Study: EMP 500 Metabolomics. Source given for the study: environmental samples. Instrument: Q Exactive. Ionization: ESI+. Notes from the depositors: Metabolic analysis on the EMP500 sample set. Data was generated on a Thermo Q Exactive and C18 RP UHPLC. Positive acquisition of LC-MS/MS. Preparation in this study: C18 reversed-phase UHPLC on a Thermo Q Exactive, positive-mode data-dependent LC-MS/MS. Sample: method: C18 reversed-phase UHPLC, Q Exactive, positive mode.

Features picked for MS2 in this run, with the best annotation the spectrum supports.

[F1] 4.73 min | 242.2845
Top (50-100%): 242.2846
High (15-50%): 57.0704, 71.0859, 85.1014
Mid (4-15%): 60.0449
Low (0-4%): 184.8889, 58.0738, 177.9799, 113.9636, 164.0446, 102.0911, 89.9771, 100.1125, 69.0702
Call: The ion is C16H36N+. Confidence 1.00.
Peak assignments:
57.0704 = C4H9+
71.0859 = C5H11+
85.1014 = C6H13+
242.2846 = precursor

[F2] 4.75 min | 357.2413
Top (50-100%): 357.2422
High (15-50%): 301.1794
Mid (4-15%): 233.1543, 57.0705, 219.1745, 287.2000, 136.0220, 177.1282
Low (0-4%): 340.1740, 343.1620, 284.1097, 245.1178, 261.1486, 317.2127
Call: The ion is C23H33O3+. Confidence 0.99.
Peak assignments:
57.0705 = C4H9+
177.1282 = C12H17O+
219.1745 = C15H23O+
233.1543 = C15H21O2+
245.1178 = C15H17O3+
261.1486 = C16H21O3+ loss of C7H12
287.2000 = C19H27O2+ loss of C4H6O
301.1794 = C19H25O3+ loss of C4H8
317.2127 = C20H29O3+ loss of C3H4
357.2422 = precursor

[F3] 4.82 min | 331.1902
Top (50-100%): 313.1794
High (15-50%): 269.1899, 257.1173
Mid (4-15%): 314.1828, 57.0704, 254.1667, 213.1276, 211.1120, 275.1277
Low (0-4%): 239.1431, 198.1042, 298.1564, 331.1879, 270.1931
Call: The ion is C20H27O4+. Confidence 0.99.
Peak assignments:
57.0704 = C4H9+
211.1120 = C15H15O+
213.1276 = C15H17O+
257.1173 = C16H17O3+ loss of C4H10O
269.1899 = C19H25O+ loss of CH2O3
275.1277 = C16H19O4+ loss of C4H8
313.1794 = C20H25O3+ loss of H2O
331.1879 = precursor

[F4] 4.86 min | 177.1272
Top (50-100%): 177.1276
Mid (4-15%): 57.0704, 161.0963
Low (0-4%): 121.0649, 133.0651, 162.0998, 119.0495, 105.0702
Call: The ion is C12H17O+. Confidence 1.00.
Peak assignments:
57.0704 = C4H9+
105.0702 = C8H9+ loss of C4H8O
119.0495 = C8H7O+ loss of C4H10
121.0649 = C8H9O+ loss of C4H8
133.0651 = C9H9O+ loss of C3H8
161.0963 = C11H13O+ loss of CH4
177.1276 = precursor

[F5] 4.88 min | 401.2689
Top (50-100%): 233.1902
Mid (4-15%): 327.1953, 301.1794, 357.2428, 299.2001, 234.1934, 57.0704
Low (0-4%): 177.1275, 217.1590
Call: Likely formula C25H36O4 ([M+H]+, ion C25H37O4+). Confidence 0.87.
Peak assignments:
57.0704 = C4H9+
233.1902 = C16H25O+
299.2001 = C20H27O2+
301.1794 = C19H25O3+
327.1953 = C21H27O3+ loss of C4H10O
357.2428 = C23H33O3+ loss of C2H4O

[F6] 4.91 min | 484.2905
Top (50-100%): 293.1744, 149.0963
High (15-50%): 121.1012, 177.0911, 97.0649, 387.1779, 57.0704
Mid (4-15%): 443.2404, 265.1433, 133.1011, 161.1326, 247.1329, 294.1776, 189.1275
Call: Likely formula C25H38O8 ([M+NH4]+, ion C25H42NO8+). Confidence 0.92.
Peak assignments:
57.0704 = C4H9+
97.0649 = C6H9O+
121.1012 = C9H13+
133.1011 = C10H13+
149.0963 = C10H13O+
161.1326 = C12H17+
177.0911 = C11H13O2+
189.1275 = C13H17O+
247.1329 = C15H19O3+
265.1433 = C15H21O4+
293.1744 = C17H25O4+

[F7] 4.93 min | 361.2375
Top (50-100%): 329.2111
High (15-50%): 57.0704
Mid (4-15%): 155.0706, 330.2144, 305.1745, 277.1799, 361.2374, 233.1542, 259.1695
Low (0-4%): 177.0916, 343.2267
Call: The ion is C22H33O4+. Confidence 1.00.
Peak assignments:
57.0704 = C4H9+
155.0706 = C8H11O3+
233.1542 = C15H21O2+
259.1695 = C17H23O2+
277.1799 = C17H25O3+ loss of C5H8O
305.1745 = C18H25O4+ loss of C4H8
329.2111 = C21H29O3+ loss of CH4O
361.2374 = precursor

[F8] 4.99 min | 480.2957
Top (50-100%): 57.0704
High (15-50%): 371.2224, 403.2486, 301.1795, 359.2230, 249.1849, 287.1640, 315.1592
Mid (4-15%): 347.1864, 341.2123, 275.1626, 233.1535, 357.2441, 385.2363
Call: Likely formula C26H38O7 ([M+NH4]+, ion C26H42NO7+). Confidence 0.98.
Peak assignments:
57.0704 = C4H9+
233.1535 = C15H21O2+
249.1849 = C16H25O2+
287.1640 = C18H23O3+
301.1795 = C19H25O3+
347.1864 = C20H27O5+
357.2441 = C23H33O3+
359.2230 = C22H31O4+
371.2224 = C23H31O4+
385.2363 = C24H33O4+ loss of C2H9NO3
403.2486 = C24H35O5+ loss of C2H7NO2

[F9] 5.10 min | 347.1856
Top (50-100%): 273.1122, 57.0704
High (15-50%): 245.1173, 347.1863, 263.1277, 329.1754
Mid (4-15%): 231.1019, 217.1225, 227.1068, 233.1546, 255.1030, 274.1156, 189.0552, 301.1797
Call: The ion is C20H27O5+. Possibly formed in the source. Confidence 1.00.
Peak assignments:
57.0704 = C4H9+
189.0552 = C11H9O3+
217.1225 = C14H17O2+
227.1068 = C15H15O2+
231.1019 = C14H15O3+
233.1546 = C15H21O2+
245.1173 = C15H17O3+
263.1277 = C15H19O4+ loss of C5H8O
273.1122 = C16H17O4+ loss of C4H10O
301.1797 = C19H25O3+ loss of CH2O2
329.1754 = C20H25O4+ loss of H2O
347.1863 = precursor

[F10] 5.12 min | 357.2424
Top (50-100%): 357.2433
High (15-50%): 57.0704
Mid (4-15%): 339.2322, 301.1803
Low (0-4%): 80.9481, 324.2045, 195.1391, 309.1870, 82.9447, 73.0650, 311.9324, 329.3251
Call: The ion is C23H33O3+. Confidence 0.99.
Peak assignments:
57.0704 = C4H9+
73.0650 = C4H9O+
195.1391 = C12H19O2+
301.1803 = C19H25O3+ loss of C4H8
309.1870 = C21H25O2+ loss of C2H8O
339.2322 = C23H31O2+ loss of H2O
357.2433 = precursor

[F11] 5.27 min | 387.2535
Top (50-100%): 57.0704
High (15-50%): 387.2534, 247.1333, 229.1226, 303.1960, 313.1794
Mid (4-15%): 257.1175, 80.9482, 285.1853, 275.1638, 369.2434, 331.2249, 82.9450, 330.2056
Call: The ion is C24H35O4+. Confidence 1.00.
Peak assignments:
57.0704 = C4H9+
229.1226 = C15H17O2+
247.1333 = C15H19O3+
257.1175 = C16H17O3+
275.1638 = C17H23O3+
285.1853 = C19H25O2+
303.1960 = C19H27O3+ loss of C5H8O
313.1794 = C20H25O3+ loss of C4H10O
369.2434 = C24H33O3+ loss of H2O
387.2534 = precursor

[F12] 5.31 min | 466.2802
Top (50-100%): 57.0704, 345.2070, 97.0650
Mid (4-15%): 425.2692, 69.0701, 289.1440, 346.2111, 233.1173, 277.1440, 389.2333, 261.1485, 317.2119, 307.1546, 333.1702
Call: Likely formula C25H36O7 ([M+NH4]+, ion C25H40NO7+). Confidence 0.97.
Peak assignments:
57.0704 = C4H9+
69.0701 = C5H9+
97.0650 = C6H9O+
233.1173 = C14H17O3+
261.1485 = C16H21O3+
277.1440 = C16H21O4+
289.1440 = C17H21O4+
307.1546 = C17H23O5+
317.2119 = C20H29O3+
333.1702 = C19H25O5+
345.2070 = C21H29O4+
389.2333 = C23H33O5+ loss of C2H7NO2

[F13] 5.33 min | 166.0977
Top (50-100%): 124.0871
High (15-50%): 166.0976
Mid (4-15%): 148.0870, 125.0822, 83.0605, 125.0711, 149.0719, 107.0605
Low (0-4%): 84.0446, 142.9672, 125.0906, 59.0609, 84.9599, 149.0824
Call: Likely formula C8H11N3O ([M+H]+, ion C8H12N3O+). Confidence 0.88.
Structure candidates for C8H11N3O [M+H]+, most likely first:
0.09 N-(2,5-dimethylpyrimidin-4-yl)acetamide, CC(=O)Nc1nc(C)ncc1C (in silico)
0.04 CC(=O)Nc1cnc(C)nc1C (in silico)
0.04 CC(=O)Nc1nc(C)cnc1C (in silico)
0.83 none of these
Peak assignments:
83.0605 = C4H7N2+ loss of C4H5NO
107.0605 = C6H7N2+ loss of C2H5NO
124.0871 = C6H10N3+ loss of C2H2O
125.0711 = C6H9N2O+ loss of C2H3N
148.0870 = C8H10N3+ loss of H2O
149.0719 = C8H9N2O+ loss of NH3
166.0976 = precursor

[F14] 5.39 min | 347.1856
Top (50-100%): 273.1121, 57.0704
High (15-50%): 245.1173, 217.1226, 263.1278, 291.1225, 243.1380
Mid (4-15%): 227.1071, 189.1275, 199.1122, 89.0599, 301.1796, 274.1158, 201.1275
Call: The ion is C20H27O5+. Confidence 1.00.
Peak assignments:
57.0704 = C4H9+
189.1275 = C13H17O+
199.1122 = C14H15O+
201.1275 = C14H17O+
217.1226 = C14H17O2+
227.1071 = C15H15O2+
243.1380 = C16H19O2+
245.1173 = C15H17O3+
263.1278 = C15H19O4+ loss of C5H8O
273.1121 = C16H17O4+ loss of C4H10O
291.1225 = C16H19O5+ loss of C4H8
301.1796 = C19H25O3+ loss of CH2O2

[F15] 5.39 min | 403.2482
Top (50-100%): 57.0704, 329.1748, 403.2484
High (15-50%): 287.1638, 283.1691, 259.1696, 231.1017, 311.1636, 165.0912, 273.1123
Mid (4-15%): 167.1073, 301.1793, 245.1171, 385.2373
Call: The ion is C24H35O5+. Confidence 1.00.
Peak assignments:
57.0704 = C4H9+
165.0912 = C10H13O2+
167.1073 = C10H15O2+
231.1017 = C14H15O3+
245.1171 = C15H17O3+
259.1696 = C17H23O2+
273.1123 = C16H17O4+
283.1691 = C19H23O2+
287.1638 = C18H23O3+
301.1793 = C19H25O3+
329.1748 = C20H25O4+ loss of C4H10O
385.2373 = C24H33O4+ loss of H2O
403.2484 = precursor

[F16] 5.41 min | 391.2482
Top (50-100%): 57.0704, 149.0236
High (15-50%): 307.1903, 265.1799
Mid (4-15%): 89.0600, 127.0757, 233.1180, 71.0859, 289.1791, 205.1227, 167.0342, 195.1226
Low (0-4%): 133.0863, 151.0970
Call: Likely formula C23H34O5 ([M+H]+, ion C23H35O5+). Confidence 0.84.
Peak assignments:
57.0704 = C4H9+
71.0859 = C5H11+
127.0757 = C7H11O2+
149.0236 = C8H5O3+
167.0342 = C8H7O4+
195.1226 = C8H19O5+
205.1227 = C13H17O2+
233.1180 = C14H17O3+
265.1799 = C16H25O3+
289.1791 = C18H25O3+
307.1903 = C18H27O4+ loss of C5H8O

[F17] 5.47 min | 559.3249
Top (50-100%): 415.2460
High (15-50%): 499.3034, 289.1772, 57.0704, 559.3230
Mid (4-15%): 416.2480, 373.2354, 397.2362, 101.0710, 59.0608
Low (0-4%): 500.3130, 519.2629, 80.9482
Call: Likely formula C30H48O8 ([M+Na]+, ion C30H48NaO8+). Confidence 0.96.
Peak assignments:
57.0704 = C4H9+
289.1772 = C16H26NaO3+
373.2354 = C21H34NaO4+
397.2362 = C23H34NaO4+
415.2460 = C23H36NaO5+
499.3034 = C28H44NaO6+ loss of C2H4O2
559.3230 = precursor

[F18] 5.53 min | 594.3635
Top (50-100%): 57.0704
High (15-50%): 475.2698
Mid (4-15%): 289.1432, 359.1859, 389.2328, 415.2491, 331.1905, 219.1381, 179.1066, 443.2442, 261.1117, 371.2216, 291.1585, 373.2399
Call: Likely formula C32H48O9 ([M+NH4]+, ion C32H52NO9+). Confidence 0.96.
Peak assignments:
57.0704 = C4H9+
179.1066 = C11H15O2+
219.1381 = C14H19O2+
261.1117 = C15H17O4+
289.1432 = C17H21O4+
291.1585 = C17H23O4+
331.1905 = C20H27O4+
359.1859 = C21H27O5+
371.2216 = C23H31O4+
373.2399 = C23H33O4+
389.2328 = C23H33O5+
415.2491 = C25H35O5+
475.2698 = C27H39O7+

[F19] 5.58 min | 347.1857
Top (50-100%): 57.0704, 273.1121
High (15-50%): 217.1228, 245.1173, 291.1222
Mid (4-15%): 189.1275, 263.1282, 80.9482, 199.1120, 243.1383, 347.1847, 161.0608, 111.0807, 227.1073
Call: The ion is C20H27O5+. Confidence 1.00.
Peak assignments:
57.0704 = C4H9+
111.0807 = C7H11O+
161.0608 = C10H9O2+
189.1275 = C13H17O+
199.1120 = C14H15O+
217.1228 = C14H17O2+
227.1073 = C15H15O2+
243.1383 = C16H19O2+
245.1173 = C15H17O3+
263.1282 = C15H19O4+ loss of C5H8O
273.1121 = C16H17O4+ loss of C4H10O
291.1222 = C16H19O5+ loss of C4H8
347.1847 = precursor

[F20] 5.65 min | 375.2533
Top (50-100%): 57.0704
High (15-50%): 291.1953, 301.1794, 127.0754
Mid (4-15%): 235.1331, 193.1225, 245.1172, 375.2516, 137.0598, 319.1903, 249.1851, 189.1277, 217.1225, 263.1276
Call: The ion is C23H35O4+. Confidence 0.99.
Peak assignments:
57.0704 = C4H9+
127.0754 = C7H11O2+
137.0598 = C8H9O2+
189.1277 = C13H17O+
193.1225 = C12H17O2+
217.1225 = C14H17O2+
235.1331 = C14H19O3+
245.1172 = C15H17O3+
249.1851 = C16H25O2+
263.1276 = C15H19O4+
291.1953 = C18H27O3+ loss of C5H8O
301.1794 = C19H25O3+ loss of C4H10O
319.1903 = C19H27O4+ loss of C4H8
375.2516 = precursor

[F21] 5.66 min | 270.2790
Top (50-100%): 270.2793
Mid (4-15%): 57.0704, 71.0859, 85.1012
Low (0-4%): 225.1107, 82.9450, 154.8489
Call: The ion is C17H36NO+. Confidence 1.00.
Peak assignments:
57.0704 = C4H9+
71.0859 = C5H11+
85.1012 = C6H13+
270.2793 = precursor

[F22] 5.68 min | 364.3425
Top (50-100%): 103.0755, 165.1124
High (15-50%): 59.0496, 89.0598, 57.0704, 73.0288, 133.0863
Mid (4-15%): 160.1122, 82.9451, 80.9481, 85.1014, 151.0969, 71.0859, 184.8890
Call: Likely formula C20H42O4 ([M+NH4]+, ion C20H46NO4+). Confidence 0.94.
Structure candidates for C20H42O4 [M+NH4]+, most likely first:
0.49 1-[2-[2-(2-methoxyethoxy)ethoxy]ethoxy]tridecane, CCCCCCCCCCCCCOCCOCCOCCOC
0.04 CCCCCCCCCCCC(C)OCCOCCOCCOC (in silico)
0.47 none of these
Peak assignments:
57.0704 = C4H9+
59.0496 = C3H7O+
71.0859 = C5H11+
73.0288 = C3H5O2+
85.1014 = C6H13+
103.0755 = C5H11O2+
151.0969 = C6H15O4+
165.1124 = C7H17O4+

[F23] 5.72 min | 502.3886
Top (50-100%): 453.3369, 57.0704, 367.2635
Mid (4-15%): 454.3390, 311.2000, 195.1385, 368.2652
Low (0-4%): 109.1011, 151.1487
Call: Likely formula C31H48O4 ([M+NH4]+, ion C31H52NO4+). Confidence 0.98.
Peak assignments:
57.0704 = C4H9+
195.1385 = C12H19O2+
453.3369 = C30H45O3+ loss of CH7NO

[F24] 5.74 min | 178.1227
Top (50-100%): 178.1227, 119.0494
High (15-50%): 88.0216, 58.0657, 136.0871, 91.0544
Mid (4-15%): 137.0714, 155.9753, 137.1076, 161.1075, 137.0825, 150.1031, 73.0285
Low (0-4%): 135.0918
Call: The ion is C11H16NO+. Confidence 1.00.
Structure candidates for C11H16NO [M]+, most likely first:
0.40 trimethyl(phenacyl)azanium, C[N+](C)(C)CC(=O)c1ccccc1
0.14 (2-formylphenyl)methyl-trimethylazanium, C[N+](C)(C)Cc1ccccc1C=O
0.10 (3-formylphenyl)methyl-trimethylazanium, C[N+](C)(C)Cc1cccc(C=O)c1
0.03 (4-formylphenyl)methyl-trimethylazanium, C[N+](C)(C)Cc1ccc(C=O)cc1
0.33 none of these
Peak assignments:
58.0657 = C3H8N+
91.0544 = C7H7+ loss of C4H9NO
119.0494 = C8H7O+ loss of C3H9N
178.1227 = precursor

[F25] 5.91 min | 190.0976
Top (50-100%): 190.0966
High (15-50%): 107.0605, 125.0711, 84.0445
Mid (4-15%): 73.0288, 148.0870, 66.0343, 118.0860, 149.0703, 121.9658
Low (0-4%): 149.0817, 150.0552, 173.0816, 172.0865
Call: The ion is C10H12N3O+. Confidence 0.99.
Peak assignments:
66.0343 = C4H4N+
84.0445 = C4H6NO+
107.0605 = C6H7N2+ loss of C4H5NO
125.0711 = C6H9N2O+ loss of C4H3N
148.0870 = C8H10N3+ loss of C2H2O
149.0703 = C8H9N2O+ loss of C2H3N
172.0865 = C10H10N3+ loss of H2O
190.0966 = precursor

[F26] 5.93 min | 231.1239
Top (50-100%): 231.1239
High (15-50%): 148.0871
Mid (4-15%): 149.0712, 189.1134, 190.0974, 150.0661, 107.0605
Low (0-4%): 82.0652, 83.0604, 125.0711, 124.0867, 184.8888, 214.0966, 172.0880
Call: The ion is C12H15N4O+. Confidence 1.00.
Peak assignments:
82.0652 = C5H8N+
83.0604 = C4H7N2+
107.0605 = C6H7N2+
124.0867 = C6H10N3+
125.0711 = C6H9N2O+
148.0871 = C8H10N3+ loss of C4H5NO
149.0712 = C8H9N2O+ loss of C4H6N2
150.0661 = C7H8N3O+ loss of C5H7N
172.0880 = C10H10N3+ loss of C2H5NO
189.1134 = C10H13N4+ loss of C2H2O
190.0974 = C10H12N3O+ loss of C2H3N
214.0966 = C12H12N3O+ loss of NH3
231.1239 = precursor

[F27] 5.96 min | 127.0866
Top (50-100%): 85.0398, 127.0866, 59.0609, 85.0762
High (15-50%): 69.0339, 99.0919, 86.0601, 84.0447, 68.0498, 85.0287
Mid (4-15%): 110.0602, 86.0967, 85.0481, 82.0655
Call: Likely formula C6H10N2O ([M+H]+, ion C6H11N2O+). Confidence 0.90.
Structure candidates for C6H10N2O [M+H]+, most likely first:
0.27 2,4-dimethyl-4,5-dihydro-1H-pyrimidin-6-one, CC1=NC(C)CC(=O)N1
0.06 2-methyl-1,4,5,6-tetrahydro-1,3-diazepin-7-one, CC1=NCCCC(=O)N1
0.67 none of these
Peak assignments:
59.0609 = C2H7N2+ loss of C4H4O
68.0498 = C4H6N+ loss of C2H5NO
69.0339 = C4H5O+ loss of C2H6N2
82.0655 = C5H8N+ loss of CH3NO
84.0447 = C4H6NO+ loss of C2H5N
85.0398 = C3H5N2O+ loss of C3H6
85.0762 = C4H9N2+ loss of C2H2O
86.0601 = C4H8NO+ loss of C2H3N
99.0919 = C5H11N2+ loss of CO
110.0602 = C6H8NO+ loss of NH3
127.0866 = precursor

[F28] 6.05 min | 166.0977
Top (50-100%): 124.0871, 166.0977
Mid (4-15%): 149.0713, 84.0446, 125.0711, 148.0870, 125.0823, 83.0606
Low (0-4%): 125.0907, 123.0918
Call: The ion is C8H12N3O+. Confidence 0.99.
Peak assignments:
83.0606 = C4H7N2+ loss of C4H5NO
84.0446 = C4H6NO+ loss of C4H6N2
124.0871 = C6H10N3+ loss of C2H2O
125.0711 = C6H9N2O+ loss of C2H3N
148.0870 = C8H10N3+ loss of H2O
149.0713 = C8H9N2O+ loss of NH3
166.0977 = precursor

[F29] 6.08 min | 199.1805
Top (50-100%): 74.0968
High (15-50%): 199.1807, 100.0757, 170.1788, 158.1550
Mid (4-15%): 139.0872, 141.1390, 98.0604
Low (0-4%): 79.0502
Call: Likely formula C11H22N2O ([M+H]+, ion C11H23N2O+). Confidence 0.85.
Structure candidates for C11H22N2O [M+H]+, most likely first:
0.36 3-cyclohexyl-1,1-diethylurea, CCN(CC)C(=O)NC1CCCCC1
0.64 none of these
Peak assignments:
74.0968 = C4H12N+
98.0604 = C5H8NO+
100.0757 = C5H10NO+ loss of C6H13N
141.1390 = C8H17N2+ loss of C3H6O
158.1550 = C9H20NO+ loss of C2H3N
199.1807 = precursor

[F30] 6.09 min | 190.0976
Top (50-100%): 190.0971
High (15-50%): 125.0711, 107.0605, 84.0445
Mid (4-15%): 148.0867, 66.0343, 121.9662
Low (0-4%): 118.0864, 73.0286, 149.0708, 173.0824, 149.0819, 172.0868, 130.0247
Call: The ion is C10H12N3O+. Confidence 0.99.
Peak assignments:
66.0343 = C4H4N+
84.0445 = C4H6NO+
107.0605 = C6H7N2+ loss of C4H5NO
125.0711 = C6H9N2O+ loss of C4H3N
148.0867 = C8H10N3+ loss of C2H2O
149.0708 = C8H9N2O+ loss of C2H3N
172.0868 = C10H10N3+ loss of H2O
190.0971 = precursor

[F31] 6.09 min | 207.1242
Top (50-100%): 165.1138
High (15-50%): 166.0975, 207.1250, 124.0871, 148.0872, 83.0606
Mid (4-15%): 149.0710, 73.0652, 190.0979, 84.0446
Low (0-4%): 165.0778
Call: The ion is C10H15N4O+. Confidence 1.00.
Peak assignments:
73.0652 = C4H9O+
83.0606 = C4H7N2+
84.0446 = C4H6NO+
124.0871 = C6H10N3+ loss of C4H5NO
148.0872 = C8H10N3+ loss of C2H5NO
149.0710 = C8H9N2O+ loss of C2H6N2
165.1138 = C8H13N4+ loss of C2H2O
166.0975 = C8H12N3O+ loss of C2H3N
190.0979 = C10H12N3O+ loss of NH3
207.1250 = precursor

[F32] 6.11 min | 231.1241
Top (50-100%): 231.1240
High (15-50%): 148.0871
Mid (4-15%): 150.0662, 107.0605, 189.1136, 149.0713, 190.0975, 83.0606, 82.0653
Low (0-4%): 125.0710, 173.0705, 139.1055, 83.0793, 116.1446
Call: The ion is C12H15N4O+. Confidence 1.00.
Peak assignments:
82.0653 = C5H8N+
83.0606 = C4H7N2+
107.0605 = C6H7N2+
125.0710 = C6H9N2O+
148.0871 = C8H10N3+ loss of C4H5NO
149.0713 = C8H9N2O+ loss of C4H6N2
150.0662 = C7H8N3O+ loss of C5H7N
173.0705 = C10H9N2O+ loss of C2H6N2
189.1136 = C10H13N4+ loss of C2H2O
190.0975 = C10H12N3O+ loss of C2H3N
231.1240 = precursor

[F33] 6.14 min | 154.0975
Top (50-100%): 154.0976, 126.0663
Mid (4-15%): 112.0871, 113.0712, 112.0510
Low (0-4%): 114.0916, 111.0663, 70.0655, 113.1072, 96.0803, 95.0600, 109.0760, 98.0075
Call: The ion is C7H12N3O+. Confidence 1.00.
Peak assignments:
112.0510 = C4H6N3O+ loss of C3H6
112.0871 = C5H10N3+ loss of C2H2O
113.0712 = C5H9N2O+ loss of C2H3N
126.0663 = C5H8N3O+ loss of C2H4
154.0976 = precursor
